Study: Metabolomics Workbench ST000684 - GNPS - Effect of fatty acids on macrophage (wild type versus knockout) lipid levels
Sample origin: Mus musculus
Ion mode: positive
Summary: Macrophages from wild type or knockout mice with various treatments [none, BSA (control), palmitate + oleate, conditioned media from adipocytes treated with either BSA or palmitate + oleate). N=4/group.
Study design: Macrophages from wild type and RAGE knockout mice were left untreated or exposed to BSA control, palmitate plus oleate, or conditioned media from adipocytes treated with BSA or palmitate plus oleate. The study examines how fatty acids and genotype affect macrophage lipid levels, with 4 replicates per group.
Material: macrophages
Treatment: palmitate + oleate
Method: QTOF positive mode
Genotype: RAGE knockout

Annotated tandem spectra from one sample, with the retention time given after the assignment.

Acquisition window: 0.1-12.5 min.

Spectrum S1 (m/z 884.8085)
1. 563.540 999 "C37H71O3+"
2. 537.524 801 "C35H69O3+"
3. 867.783 555 "C57H103O5+"
4. 611.541 501 "C41H71O3+"
5. 625.520 269
6. 585.524 216 "C39H69O3+"
7. 627.533 208 "C41H71O4+"
8. 287.236 68 "C20H31O+"
9. 628.536 63
10. 313.257 60
Annotation: Ion C57H106NO5+, likely [M+NH4]+ of C57H102O5; structure open. Class: Glycerolipids. (p = 0.99). Retention 10.73 min.

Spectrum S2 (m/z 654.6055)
1. 619.569 999
2. 339.290 236 "C21H39O3+"
3. 355.320 233 "C22H43O3+"
4. 636.637 115
5. 587.580 83
6. 637.585 77
7. 605.576 68
8. 286.267 52
9. 619.620 40
10. 573.517 31
Annotation: diacylglycerol; DG 18:1_19:0; C40H76O5; [M+NH4]+. Chain lengths come from the fragments; sn-positions and double-bond positions are open. Retention 8.68 min.

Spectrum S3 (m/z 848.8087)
1. 549.524 999 "C36H69O3+"
2. 848.801 739 "C54H106NO5+ precursor"
3. 575.539 526 "C38H71O3+"
4. 577.523 209
5. 831.782 154 "C54H103O5+"
6. 603.538 106
7. 589.556 69 "C39H73O3+"
8. 563.538 69 "C37H71O3+"
9. 551.512 42
Annotation: Ion C54H106NO5+, likely [M+NH4]+ of C54H102O5; structure open. (p = 0.97). Retention 10.83 min.

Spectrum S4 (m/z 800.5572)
1. 800.559 999 "C45H80NNaO7P+ precursor"
2. 184.073 527
3. 185.076 127
4. 757.525 123
5. 779.565 81
6. 339.291 80 "C21H39O3+"
7. 603.534 68
8. 659.597 65
9. 740.504 49
10. 757.490 47
Annotation: Composition C45H80NNaO7P+; not identified further. Class: Glycerophospholipids. Another ion of the same compound would help confirm this. (p = 0.97). Retention 7.18 min.

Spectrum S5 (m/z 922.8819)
1. 649.612 999 "C42H81O4+"
2. 551.503 547 "C35H67O4+"
3. 677.645 459 "C44H85O4+"
4. 663.630 354 "C43H83O4+"
5. 577.520 332
6. 648.629 296 "C42H82NO3+"
7. 537.485 275 "C34H65O4+"
8. 905.908 256
9. 622.607 238
10. 621.601 150
Annotation: Composition C58H116NO6+; not identified further. Class: Glycerolipids. (p = 0.97). Retention 11.40 min.

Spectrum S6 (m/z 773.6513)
1. 184.073 999 "C5H15NO4P+"
2. 632.571 813 "C37H79NO4P+"
3. 185.076 127
4. 631.565 51
Annotation: Lipid SM 39:1;O2 (C44H89N2O6P, [M+H]+); chains and positions are not fixed. (p = 0.96). Retention 7.40 min.

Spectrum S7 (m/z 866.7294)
1. 551.505 999 "C35H67O4+"
2. 593.516 954
3. 575.505 530 "C37H67O4+"
4. 849.756 261
5. 467.375 124 "C28H51O5+"
6. 451.378 101 "C28H51O4+"
7. 521.457 50 "C33H61O4+"
8. 313.275 46 "C19H37O3+"
9. 263.238 31
Annotation: Composition C55H96NO6+; not identified further. (p = 0.92). Retention 9.80 min.

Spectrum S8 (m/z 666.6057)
1. 631.568 999 "C41H75O4+"
2. 551.505 772
3. 666.604 659 "C41H80NO5+ precursor"
4. 339.289 305 "C21H39O3+"
5. 367.320 289 "C23H43O3+"
6. 341.304 83 "C21H41O3+"
7. 365.305 72 "C23H41O3+"
8. 649.577 71 "C41H77O5+"
9. 313.272 42 "C19H37O3+"
10. 393.336 34
Annotation: Composition C41H80NO5+; not identified further. (p = 1.00). Retention 8.52 min.

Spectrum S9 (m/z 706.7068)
1. 450.467 999 "C30H60NO+"
2. 706.709 964 "C46H92NO3+ precursor"
3. 468.478 134 "C30H62NO2+"
4. 689.714 38
Annotation: Composition C46H92NO3+; not identified further. (p = 0.95). Retention 9.94 min.

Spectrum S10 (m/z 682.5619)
1. 682.563 999 "C40H76NO7+ precursor"
2. 264.269 337 "C18H34N+"
3. 502.499 129 "C34H64NO+"
4. 520.510 61 "C34H66NO2+"
5. 504.514 47 "C34H66NO+"
6. 282.280 36 "C18H36NO+"
7. 252.269 34 "C17H34N+"
8. 490.500 20 "C33H64NO+"
9. 256.264 11
Annotation: Composition C40H76NO7+; not identified further. Class: Sphingolipids. (p = 1.00). Retention 6.13 min.

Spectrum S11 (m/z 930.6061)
1. 653.549 999
2. 930.601 211 "C49H89NO13P+ precursor"
3. 913.584 125 "C49H86O13P+"
Annotation: Fragments are those of a phosphatidylinositol. Mass fits PI 40:5, C49H85O13P, as [M+NH4]+. Sum composition; the individual chains are not resolved. Retention 6.07 min.

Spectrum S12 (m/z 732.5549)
1. 591.534 999 "C38H71O4+"
2. 184.072 192 "C5H15NO4P+"
Annotation: Composition C40H79NO8P+; not identified further. Class: Glycerophospholipids. (p = 1.00). Retention 7.09 min.

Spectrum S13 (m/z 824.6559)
1. 824.654 999 "C48H91NO7P+ precursor"
2. 184.073 132 "C5H15NO4P+"
3. 546.522 101 "C36H68NO2+"
4. 683.591 44
5. 301.142 19
6. 551.503 13 "C35H67O4+"
7. 682.581 6
Annotation: Level 3: PC O-40:4 | C48H90NO7P | [M+H]+. Retention 7.41 min.

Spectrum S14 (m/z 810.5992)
1. 810.605 999 "C46H85NO8P+ precursor"
2. 184.073 351 "C5H15NO4P+"
3. 751.528 104 "C43H76O8P+"
4. 752.558 78 "C43H79NO7P+"
5. 627.531 70 "C41H71O4+"
6. 793.657 22
7. 605.552 20 "C39H73O4+"
8. 361.276 19
9. 392.294 13
Annotation: Lipid PC 38:4 (C46H84NO8P, [M+H]+); chains and positions are not fixed. (p = 0.91). Retention 7.19 min.

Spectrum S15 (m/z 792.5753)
1. 603.536 999 "C39H71O4+"
2. 184.073 248 "C5H15NO4P+"
3. 775.550 84 "C42H80O10P+"
4. 339.289 42 "C21H39O3+"
5. 623.505 40 "C41H67O4+"
Annotation: Composition C42H83NO10P+; not identified further. (p = 0.97). Retention 6.11 min.

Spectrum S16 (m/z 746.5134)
1. 385.274 999 "C25H37O3+"
2. 184.073 901 "C5H15NO4P+"
3. 362.245 444 "C18H37NO4P+"
4. 605.494 393 "C41H65O3+"
5. 383.255 119 "C18H40O6P+"
6. 308.296 109 "C20H38NO+"
7. 339.289 81 "C21H39O3+"
8. 701.582 75
9. 386.253 72
10. 605.542 68
Annotation: Composition C43H73NO7P+; not identified further. Class: Glycerophospholipids. (p = 0.97). Retention 6.10 min.

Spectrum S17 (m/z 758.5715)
1. 617.550 999 "C40H73O4+"
2. 184.072 412 "C9H12O4+•"
3. 603.534 35
Annotation: Composition C42H81NO8P+; not identified further. Class: Glycerophospholipids. (p = 0.99). Retention 7.10 min.

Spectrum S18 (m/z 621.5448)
1. 621.548 999 "C39H73O5+ precursor"
2. 339.290 986 "C21H39O3+"
3. 603.538 932 "C39H71O4+"
4. 604.536 131
5. 265.253 69 "C18H33O+"
6. 586.530 44
7. 529.497 32
Annotation: Composition C39H73O5+; not identified further. Class: Glycerolipids. (p = 1.00). Retention 8.01 min.

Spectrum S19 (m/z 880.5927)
1. 603.536 999
2. 880.591 163 "C45H87NO13P+ precursor"
3. 863.565 130 "C45H84O13P+"
Annotation: Composition C45H87NO13P+; not identified further. Class: Glycerophospholipids. (p = 1.00). Retention 5.94 min.

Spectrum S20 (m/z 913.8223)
1. 913.821 999 "C57H110NaO6+ precursor"
2. 855.743 42 "C53H100NaO6+"
3. 831.742 18
4. 855.783 9
5. 657.595 7
6. 829.718 7
7. 609.858 6
8. 635.599 6 "C41H79O4+"
9. 611.878 6
10. 883.768 6 "C55H104NaO6+"
Annotation: Ion formula probably C57H110NaO6+. Retention 11.26 min.

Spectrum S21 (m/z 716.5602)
1. 716.560 999 "C40H79NO7P+ precursor"
2. 184.073 260 "C5H15NO4P+"
3. 698.557 126
4. 536.500 47
5. 518.493 40 "C34H64NO2+"
6. 264.270 35
7. 575.492 9
Annotation: [M+H]+ of PC O-32:2, C40H78NO7P (rule-based lipid annotation). Retention 5.92 min.

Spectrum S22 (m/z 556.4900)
1. 521.457 999 "C33H61O4+"
2. 556.494 440 "C33H66NO5+ precursor"
3. 285.243 353 "C17H33O3+"
4. 339.289 350 "C21H39O3+"
5. 311.258 322 "C19H35O3+"
6. 257.212 221 "C15H29O3+"
7. 539.466 72 "C33H63O5+"
Annotation: Ion C33H66NO5+, likely [M+NH4]+ of C33H62O5; structure open. Class: Glycerolipids. (p = 1.00). Retention 6.83 min.

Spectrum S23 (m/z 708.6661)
1. 708.667 999 "C48H86NO2+ precursor"
2. 409.385 210 "C30H49+"
3. 691.659 166 "C48H85NO+•"
4. 217.197 55
5. 691.716 55
6. 285.260 51
7. 327.303 45 "C24H39+"
8. 149.130 40
9. 259.244 39
10. 593.531 36 "C41H69O2+"
Annotation: Composition C48H86NO2+; not identified further. (p = 0.95). Retention 10.19 min.

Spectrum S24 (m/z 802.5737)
1. 802.574 999 "C45H82NNaO7P+ precursor"
2. 759.532 168 "C43H77NaO7P+"
3. 184.072 94
4. 661.554 42
5. 185.076 21
6. 164.008 15 "C2H8NNaO4P+"
7. 491.256 14
8. 639.569 12
9. 742.500 8
10. 307.299 6
Annotation: Composition C45H82NNaO7P+; not identified further. Class: Glycerophospholipids. Another ion of the same compound would help confirm this. (p = 0.95). Retention 7.53 min.

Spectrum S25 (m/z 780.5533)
1. 639.535 999 "C42H71O4+"
2. 184.072 300 "C5H15NO4P+"
3. 640.544 44 "C38H75NO4P+"
Annotation: Composition C44H79NO8P+; not identified further. (p = 1.00). Retention 6.72 min.

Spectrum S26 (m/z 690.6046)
1. 690.604 999 "C43H80NO5+ precursor"
2. 673.577 346 "C43H77O5+"
3. 413.268 256
4. 341.305 242 "C21H41O3+"
5. 655.566 209 "C43H75O4+"
6. 389.304 174 "C25H41O3+"
7. 575.500 167 "C37H67O4+"
8. 604.605 153 "C40H78NO2+"
9. 315.270 87 "C22H35O+"
10. 672.620 75
Annotation: Composition C43H80NO5+; not identified further. Class: Glycerolipids. (p = 1.00). Retention 8.45 min.

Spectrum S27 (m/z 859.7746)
1. 859.777 999 "C55H103O6+ precursor"
2. 577.518 466 "C37H69O4+"
3. 603.533 241 "C39H71O4+"
4. 602.515 45
5. 842.767 38
6. 601.511 38
7. 510.497 22
8. 600.510 21
9. 586.528 20
10. 841.758 17
Annotation: Ion formula probably C55H103O6+. Retention 10.61 min.

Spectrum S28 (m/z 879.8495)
1. 879.842 999 "C55H111N2O5+ precursor"
2. 606.557 132
3. 578.520 127
4. 580.531 117 "C36H70NO4+"
5. 579.532 82 "C37H71O4+"
6. 605.549 61
7. 577.521 40
8. 604.526 13
9. 862.811 11
10. 806.773 11
Annotation: Composition C55H111N2O5+; not identified further. Another ion of the same compound would help confirm this. (p = 0.96). Retention 11.18 min.

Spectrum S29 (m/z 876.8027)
1. 876.799 999 "C55H106NO6+ precursor"
2. 577.518 109 "C37H69O4+"
3. 603.519 68 "C38H69NO4+•"
4. 620.559 44 "C39H74NO4+"
5. 282.281 37 "C18H36NO+"
6. 594.525 22
7. 859.782 21
8. 551.500 17
9. 308.295 17 "C20H38NO+"
10. 858.718 16
Annotation: Composition C55H106NO6+; not identified further. Class: Glycerolipids. (p = 0.95). Retention 9.83 min.

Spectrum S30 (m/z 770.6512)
1. 752.642 999 "C45H86NO7+"
2. 770.649 531 "C45H88NO8+ precursor"
3. 590.588 385 "C39H76NO2+"
4. 264.268 178 "C18H34N+"
5. 572.571 122
6. 608.599 95 "C39H78NO3+"
7. 250.251 72
8. 629.543 70
9. 629.579 54
Annotation: Ion C45H88NO8+, likely [M+H]+ of C45H87NO8; structure open. Class: Sphingolipids. (p = 0.99). Retention 7.61 min.

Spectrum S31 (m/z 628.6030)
1. 628.604 999 "C42H78NO2+ precursor"
2. 264.269 362 "C18H34N+"
3. 262.253 107 "C18H32N+"
4. 610.596 88
5. 282.280 53 "C18H36NO+"
6. 252.270 29 "C17H34N+"
7. 598.590 17 "C41H76NO+"
8. 280.265 16
9. 593.550 15
Annotation: Composition C42H78NO2+; not identified further. Class: Sphingolipids. (p = 0.99). Retention 8.09 min.

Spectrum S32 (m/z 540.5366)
1. 540.537 999 "C34H70NO3+ precursor"
2. 311.295 111 "C20H39O2+"
3. 256.263 102 "C16H34NO+"
4. 284.298 6
5. 283.263 6 "C18H35O2+"
6. 274.270 5
7. 538.808 5
Annotation: Composition C34H70NO3+; not identified further. (p = 0.99). Retention 8.09 min.

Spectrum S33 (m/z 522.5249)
1. 522.524 999 "C34H68NO2+ precursor"
2. 266.284 130 "C18H36N+"
3. 504.516 94 "C34H66NO+"
4. 256.265 62 "C16H34NO+"
5. 284.296 45 "C18H38NO+"
6. 520.862 8
Annotation: Composition C34H68NO2+; not identified further. (p = 1.00). Retention 7.00 min.

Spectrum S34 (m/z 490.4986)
1. 490.499 999 "C33H64NO+ precursor"
2. 252.269 650 "C17H34N+"
3. 473.399 441
4. 207.101 193
5. 165.091 53
Annotation: Composition C33H64NO+; not identified further. Another ion of the same compound would help confirm this. (p = 0.92). Retention 7.12 min.

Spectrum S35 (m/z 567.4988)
1. 549.488 999 "C35H65O4+"
2. 313.273 606 "C19H37O3+"
3. 567.506 279
4. 311.258 162 "C19H35O3+"
5. 264.268 86
6. 285.246 83
7. 265.268 71
8. 339.293 54
9. 531.533 53
Annotation: Ion C35H67O5+, likely [M+H]+ of C35H66O5; structure open. Class: Glycerolipids. (p = 0.96). Retention 7.46 min.

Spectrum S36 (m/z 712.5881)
1. 712.587 999 "C45H78NO5+ precursor"
2. 339.289 313 "C21H39O3+"
3. 695.565 260
4. 413.304 132 "C27H41O3+"
5. 439.340 74 "C26H47O5+"
6. 677.555 68
7. 652.512 60
8. 467.374 50 "C28H51O5+"
9. 321.260 32
10. 523.475 30
Annotation: Fragments are those of a diacylglycerol. Mass fits DG 18:1_24:6, C45H74O5, as [M+NH4]+. Retention 7.85 min.
